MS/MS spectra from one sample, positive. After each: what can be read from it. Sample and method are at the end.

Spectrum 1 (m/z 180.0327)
56.050 <122>, 61.011 <197> = C2H5S+, 72.045 <37>, 74.006 <51> = C2H4NS+, 74.024 <53>, 74.060 <108>, 80.017 <58>, 84.045 <97>, 88.022 <114> = C3H6NS+, 89.006 <999> = C3H5OS+, 102.055 <423>, 102.985 <50> = C3H3O2S+, 105.001 <31> = C3H5O2S+, 116.017 <138> = C4H6NOS+, 117.001 <226> = C4H5O2S+, 134.027 <293> = C4H8NO2S+, 135.011 <219> = C4H7O3S+, 162.022 <36> = C5H8NO3S+, 162.076 <52>, 163.006 <582> = C5H7O4S+, 180.033 <103> = C5H10NO4S+ (precursor)
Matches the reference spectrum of S-carboxymethyl-l-cysteine. Formula C5H9NO4S, ion [M+H]+, structure NC(CSCC(=O)O)C(=O)O. Belongs to Carboxylic acids and derivatives. tR 19 s.

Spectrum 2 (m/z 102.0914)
56.050 <984> = C3H6N+, 56.965 <85>, 58.066 <297> = C3H8N+, 71.952 <89>, 74.024 <387>, 74.060 <207> = C3H8NO+, 74.097 <175> = C4H12N+, 78.997 <36>, 84.045 <99>, 84.081 <880> = C5H10N+, 84.960 <459>, 85.029 <32>, 97.008 <214>, 102.091 <999> = C5H12NO+ (precursor)
The ion is C5H12NO+. Possibly formed in the source. tR 20 s.

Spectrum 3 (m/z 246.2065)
62.061 <134> = C2H8NO+, 73.029 <89> = C3H5O2+, 86.040 <50>, 102.091 <850> = C5H12NO+, 151.942 <55>, 240.010 <59>, 246.207 <999> = C13H28NO3+ (precursor)
The ion is C13H28NO3+. tR 24 s.

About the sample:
Instrument: Q Exactive
Preparation in this study: Sigma standard mixtures with sulfadimethoxine as internal standard; C18 reversed-phase UHPLC on Thermo Q Exactive, LC-MS/MS, 5 µL injection.
This injection: method: C18 reversed-phase UHPLC, Q Exactive, LC-MS/MS; run type: standard; material: Sigma chemical standard mixture
Study: ONR - Primary - Standards
Tags: metabolomics, ONR, SEED, Standards
